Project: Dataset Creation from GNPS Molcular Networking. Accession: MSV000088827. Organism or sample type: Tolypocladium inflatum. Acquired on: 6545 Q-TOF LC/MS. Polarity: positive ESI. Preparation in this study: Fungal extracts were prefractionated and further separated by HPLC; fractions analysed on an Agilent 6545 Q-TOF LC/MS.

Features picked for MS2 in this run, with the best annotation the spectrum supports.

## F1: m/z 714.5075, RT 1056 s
57.0706 2
83.0862 2
239.2341 2
452.2764 3
573.4871 100 C37H65O4+
574.4907 64
575.4951 13
599.5025 5
600.5068 6
714.5040 5 C39H73NO8P+ (precursor)
Result: [M+H]+ of PE 34:3, C39H72NO8P (rule-based lipid annotation).

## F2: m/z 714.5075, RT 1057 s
55.0543 54 C4H7+
57.0702 36 C4H9+
67.0544 89 C5H7+
69.0702 55 C5H9+
71.0854 47 C5H11+
81.0698 100 C6H9+
83.0857 39 C6H11+
93.0693 62 C7H9+
95.0852 79 C7H11+
109.1007 30 C8H13+
Result: Ion formula C39H73NO8P+; adduct and structure open. Class: Glycerophospholipids.

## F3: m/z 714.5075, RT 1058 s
57.0709 2
79.0545 3
121.1018 2
305.2650 2
573.4910 100
574.4949 53 C33H69NO4P+
575.4986 13
576.5046 4
599.5048 4
600.5110 3
Result: phosphatidylethanolamine; PE 34:3; C39H72NO8P; [M+H]+.

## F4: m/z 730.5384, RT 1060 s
86.0956 2
104.1051 2
124.9989 1
184.0730 100 C5H15NO4P+
185.0770 3
186.0748 2
472.3647 3
498.3730 1
592.5496 1
730.5388 45 C40H77NO8P+ (precursor)
Result: phosphatidylcholine; PC 32:2; C40H76NO8P; [M+H]+.

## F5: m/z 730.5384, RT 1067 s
60.0808 2
86.0966 2
125.0002 1
184.0733 100 C5H15NO4P+
185.0746 6
186.0766 2
730.5381 45 C40H77NO8P+ (precursor)
Result: Level 3: PC 32:2 | C40H76NO8P | [M+H]+.

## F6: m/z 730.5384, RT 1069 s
86.0961 3
124.9988 3
184.0733 100 C5H15NO4P+
185.0762 5
186.0782 1
472.3593 1
502.3247 1
577.5195 1
730.5370 45 C40H77NO8P+ (precursor)
Result: phosphatidylcholine; PC 32:2; C40H76NO8P; [M+H]+. Only the total of carbons and double bonds is known.

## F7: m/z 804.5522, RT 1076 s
81.0692 5 C6H9+
86.0964 45 C5H12N+
146.9816 100 C2H5NaO4P+
599.5033 20 C39H67O4+
600.5068 10
621.4844 44
622.4892 28
623.4901 8
745.4771 8 C41H71NaO8P+ loss of C3H9N
746.4814 5
Result: C44H80NNaO8P+; most likely C44H80NO8P as [M+Na]+. No structure assigned. Class: Glycerophospholipids.

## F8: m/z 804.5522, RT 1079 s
67.0537 5 C5H7+
86.0964 41 C5H12N+
87.0998 5
146.9814 100 C2H5NaO4P+
599.5042 17 C39H67O4+
600.5064 11
621.4857 39
622.4889 27
623.4893 5
745.4797 6 C41H71NaO8P+ loss of C3H9N
Result: C44H80NNaO8P+; most likely C44H80NO8P as [M+Na]+. No structure assigned. Class: Glycerophospholipids.

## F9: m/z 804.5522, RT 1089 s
86.0965 37 C5H12N+
95.0850 6 C7H11+
146.9812 100 C2H5NaO4P+
599.5022 13
600.5059 6
621.4844 54
622.4891 22
623.4929 7
745.4734 9
746.4808 7
Result: C44H80NNaO8P+; most likely C44H80NO8P as [M+Na]+. No structure assigned. Class: Glycerophospholipids.

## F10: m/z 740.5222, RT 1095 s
113.0970 4
184.0728 7 C5H15NO4P+
263.2370 5 C18H31O+
306.2775 3
337.2728 5
573.4861 3
574.4915 4
599.5042 100 C39H67O4+
600.5077 44
601.5125 23
Result: Ion formula C41H75NO8P+; adduct and structure open. Class: Glycerophospholipids.

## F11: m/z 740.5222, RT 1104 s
67.0532 4
109.0996 4
147.1180 4
184.0721 6
319.2556 3
337.2756 4
599.5027 100 C39H67O4+
600.5055 56
601.5088 13
740.5198 8 C41H75NO8P+ (precursor)
Result: Ion formula C41H75NO8P+; adduct and structure open. Class: Glycerophospholipids.

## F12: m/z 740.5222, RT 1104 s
55.0545 47 C4H7+
67.0535 87 C5H7+
69.0702 69 C5H9+
81.0691 57 C6H9+
83.0853 47 C6H11+
93.0697 89 C7H9+
95.0854 62 C7H11+
109.1009 99 C8H13+
133.1008 43 C10H13+
184.0727 100 C5H15NO4P+
Result: Ion formula C41H75NO8P+; adduct and structure open. Class: Glycerophospholipids.

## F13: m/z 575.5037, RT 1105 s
55.0544 26 C4H7+
57.0702 100 C4H9+
67.0545 90 C5H7+
69.0699 48 C5H9+
71.0853 54 C5H11+
81.0695 59 C6H9+
83.0853 39 C6H11+
85.1013 22 C6H13+
95.0857 52 C7H11+
109.1016 28 C8H13+
Result: C37H67O4+; most likely C37H68O5 as [M+H-H2O]+. No structure assigned. Class: Glycerolipids.

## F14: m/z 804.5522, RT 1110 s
86.0970 5 C5H12N+
87.0997 1
146.9828 7 C2H5NaO4P+
599.5093 1
621.4891 7 C41H65O4+
622.4915 4
745.4828 15
746.4859 8 C41H72NaO8P+•
747.4888 2
804.5584 100 C44H80NNaO8P+ (precursor)
Result: C44H80NO8P, seen as [M+Na]+: PC 36:4. Belongs to phosphatidylcholine.

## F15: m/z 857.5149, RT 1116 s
120.9641 5
282.0839 2
283.0184 72 C6H13NaO9P+
284.0213 5
285.9998 2
575.5026 6
576.5013 5
597.4873 3
599.5024 6
857.5132 100 C43H79NaO13P+ (precursor)
Result: C43H79NaO13P+; most likely C43H79O13P as [M+Na]+. No structure assigned. Class: Glycerophospholipids.

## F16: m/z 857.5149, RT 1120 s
71.0856 4 C5H11+
239.2372 2 C16H31O+
263.2345 3 C16H32NaO+
283.0182 31 C6H13NaO9P+
284.0250 2
575.5048 3 C37H67O4+
597.4821 2
598.4794 1
599.5016 8 C37H68NaO4+
857.5152 100 C43H79NaO13P+ (precursor)
Result: C43H79NaO13P+; most likely C43H79O13P as [M+Na]+. No structure assigned. Class: Glycerophospholipids.

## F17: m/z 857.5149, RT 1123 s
265.0091 2
283.0197 60 C6H13NaO9P+
284.0226 4
553.2545 2 C26H43NaO9P+
575.5063 6
576.5063 3
579.2744 2
596.2844 2
597.4894 7 C39H65O4+
857.5188 100 C43H79NaO13P+ (precursor)
Result: C43H79NaO13P+; most likely C43H79O13P as [M+Na]+. No structure assigned. Class: Glycerophospholipids.

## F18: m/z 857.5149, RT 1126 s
135.1164 3 C10H15+
138.1341 2
283.0190 38 C6H13NaO9P+
284.0221 5
575.5006 3 C35H68NaO4+
577.5122 2
597.4812 4
648.4581 2
690.5459 1
857.5134 100 C43H79NaO13P+ (precursor)
Result: C43H79NaO13P+; most likely C43H79O13P as [M+Na]+. No structure assigned. Class: Glycerophospholipids.

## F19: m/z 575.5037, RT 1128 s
57.0702 11 C4H9+
69.0707 7 C5H9+
71.0853 11 C5H11+
81.0696 11 C6H9+
83.0853 7 C6H11+
85.1008 8 C6H13+
95.0854 18 C7H11+
109.1009 11 C8H13+
239.2363 8 C16H31O+
575.5029 100 C37H67O4+ (precursor)
Result: Ion formula C37H67O4+; adduct and structure open. Class: Glycerolipids.

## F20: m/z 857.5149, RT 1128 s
97.1041 2
262.0521 1
283.0181 35 C6H13NaO9P+
284.0208 3
285.0208 3
575.5010 5 C35H68NaO4+
577.5153 4 C35H70NaO4+
597.4836 4
599.4685 1
857.5146 100 C43H79NaO13P+ (precursor)
Result: C43H79NaO13P+; most likely C43H79O13P as [M+Na]+. No structure assigned. Class: Glycerophospholipids.

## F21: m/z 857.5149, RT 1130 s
139.1461 3
203.0522 4 C6H12NaO6+
283.0197 49 C6H13NaO9P+
284.0216 4
575.5057 10
576.5068 4
597.4896 3 C39H65O4+
598.4902 3
599.5027 3
857.5173 100 C43H79NaO13P+ (precursor)
Result: C43H79NaO13P+; most likely C43H79O13P as [M+Na]+. No structure assigned. Class: Glycerophospholipids.

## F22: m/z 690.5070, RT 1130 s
55.0544 38 C4H7+
57.0703 100 C4H9+
69.0702 80 C5H9+
71.0861 89 C5H11+
81.0700 23 C6H9+
83.0854 45 C6H11+
85.1009 29 C6H13+
95.0856 42 C7H11+
107.0848 34 C8H11+
280.2645 22 C18H34NO+
Result: [M+H]+ of PE 32:1, C37H72NO8P.

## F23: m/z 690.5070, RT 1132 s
57.0702 90 C4H9+
69.0698 97 C5H9+
71.0856 99 C5H11+
81.0696 55 C6H9+
83.0860 71 C6H11+
85.1013 43 C6H13+
95.0843 100
97.1013 48 C7H13+
137.1314 52
549.4874 89 C35H65O4+
Result: Fragments are those of a phosphatidylethanolamine. Mass fits PE 32:1, C37H72NO8P, as [M+H]+.

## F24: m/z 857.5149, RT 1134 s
133.0844 3
283.0183 60 C6H13NaO9P+
284.0210 5
575.5049 8 C37H67O4+
576.5059 4
578.5286 3
597.4918 4
740.5912 3
757.9099 3
857.5142 100 C43H79NaO13P+ (precursor)
Result: C43H79NaO13P+; most likely C43H79O13P as [M+Na]+. No structure assigned. Class: Glycerophospholipids.

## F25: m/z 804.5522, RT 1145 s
86.0965 41 C5H12N+
146.9816 100 C2H5NaO4P+
147.9847 5
599.5018 15 C37H68NaO4+
600.5073 10
621.4852 40
622.4880 23
623.4922 6
745.4758 6
746.4797 7
Result: C44H80NNaO8P+; most likely C44H80NO8P as [M+Na]+. No structure assigned. Class: Glycerophospholipids.

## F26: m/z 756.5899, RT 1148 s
184.0734 100 C5H15NO4P+
185.0762 12
276.2671 12
558.5231 23 C37H68NO2+
559.5276 13
575.5057 5
576.5342 20 C37H70NO3+
577.5370 12
738.5862 15
739.5917 12
Result: Ion formula C43H83NO7P+; adduct and structure open. Class: Glycerophospholipids.

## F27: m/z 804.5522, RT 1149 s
81.0699 6 C6H9+
86.0970 47 C5H12N+
95.0857 7 C7H11+
146.9822 100 C2H5NaO4P+
599.5059 18 C42H65NO+•
600.5110 9
621.4884 44 C41H65O4+
622.4919 25 C35H70NNaO4P+
745.4803 11 C41H71NaO8P+ loss of C3H9N
746.4841 6
Result: C44H80NNaO8P+; most likely C44H80NO8P as [M+Na]+. No structure assigned. Class: Glycerophospholipids.

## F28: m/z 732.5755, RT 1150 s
57.0341 92 C3H5O+
70.0660 100 C4H8N+
71.0491 44 C4H7O+
85.0286 30 C4H5O2+
113.0597 85 C6H9O2+
116.0712 37 C5H10NO2+
126.0908 32 C7H12NO+
162.1132 45 C7H16NO3+
236.1497 80 C10H22NO5+
658.5423 45 C41H72NO5+ loss of C3H6O2
Result: [M+H]+ of DGTS 34:4, C44H77NO7 (rule-based lipid annotation).

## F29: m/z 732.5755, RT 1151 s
57.0337 90 C3H5O+
58.0654 32 C3H8N+
59.0731 30
69.0701 37 C5H9+
70.0653 35 C4H8N+
85.0276 47 C4H5O2+
113.0593 100 C6H9O2+
116.0704 34 C5H10NO2+
142.1232 23 C8H16NO+
236.1494 71 C10H22NO5+
Result: Level 3: DGTS 34:4 | C44H77NO7 | [M+H]+.

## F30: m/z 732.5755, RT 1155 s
70.0653 18 C4H8N+
113.0597 11 C6H9O2+
236.1491 19 C10H22NO5+
389.2645 12
472.3641 40 C26H50NO6+
500.3989 45
645.5090 100 C40H69O6+ loss of C4H9NO
646.5123 48
647.5184 12
659.5426 10
Result: DGTS or DGTA betaine lipid; DGTS 34:4; C44H77NO7; [M+H]+.

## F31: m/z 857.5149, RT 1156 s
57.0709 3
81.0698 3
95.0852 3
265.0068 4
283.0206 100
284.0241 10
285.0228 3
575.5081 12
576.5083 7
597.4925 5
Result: C43H79NaO13P+; most likely C43H79O13P as [M+Na]+. No structure assigned. Class: Glycerophospholipids.

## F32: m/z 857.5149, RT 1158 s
93.0686 2
203.0520 2 C6H12NaO6+
262.0465 2
283.0189 40 C6H13NaO9P+
284.0232 2
575.5011 7 C35H68NaO4+
578.5333 2
597.4818 4
601.5187 2
857.5138 100 C43H79NaO13P+ (precursor)
Result: C43H79NaO13P+; most likely C43H79O13P as [M+Na]+. No structure assigned. Class: Glycerophospholipids.

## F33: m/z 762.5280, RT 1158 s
57.0704 2
95.0846 2
149.1319 2
339.2888 2
352.2830 2
577.5192 100 C37H69O4+
578.5228 34
579.5249 11
707.4578 2
762.5273 3 C40H77NO10P+ (precursor)
Result: [M+H]+ of PS 34:1, C40H76NO10P (rule-based lipid annotation).

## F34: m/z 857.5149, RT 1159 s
81.0690 2
283.0195 48 C6H13NaO9P+
284.0229 9
313.2752 3
575.5026 6
576.5071 4
578.5165 1
597.4871 4
792.5659 2
857.5167 100 C43H79NaO13P+ (precursor)
Result: C43H79NaO13P+; most likely C43H79O13P as [M+Na]+. No structure assigned. Class: Glycerophospholipids.

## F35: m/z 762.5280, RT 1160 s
184.0739 4
313.2746 6 C19H37O3+
326.2688 4
339.2882 6
352.2865 3
499.2839 3
577.5201 100 C37H69O4+
578.5239 66
579.5256 17
580.5298 3
Result: Level 3: PS 34:1 | C40H76NO10P | [M+H]+.

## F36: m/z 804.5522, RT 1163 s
86.0963 7 C5H12N+
146.9815 12 C2H5NaO4P+
184.0738 22
575.5002 3 C35H68NaO4+
621.4830 9
622.4780 3
678.9012 3
745.4788 15 C41H71NaO8P+ loss of C3H9N
746.4807 16
804.5511 100 C44H80NNaO8P+ (precursor)
Result: Ion formula C44H80NNaO8P+; adduct and structure open. Class: Glycerophospholipids.

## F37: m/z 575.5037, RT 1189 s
57.0704 8 C4H9+
67.0543 11 C5H7+
71.0863 8 C5H11+
81.0701 9 C6H9+
95.0856 13 C7H11+
109.1009 11 C8H13+
123.1166 7 C9H15+
239.2369 8 C16H31O+
263.2370 8 C18H31O+
575.5028 100 C37H67O4+ (precursor)
Result: Ion formula C37H67O4+; adduct and structure open. Class: Glycerolipids.

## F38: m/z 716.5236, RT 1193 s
67.0540 1
81.0690 2
97.1000 2
306.2792 2
313.2736 1
575.5045 100 C37H67O4+
576.5068 53
577.5103 11
716.5226 4 C39H75NO8P+ (precursor)
Result: Fragments are those of a phosphatidylethanolamine. Mass fits PE 34:2, C39H74NO8P, as [M+H]+.
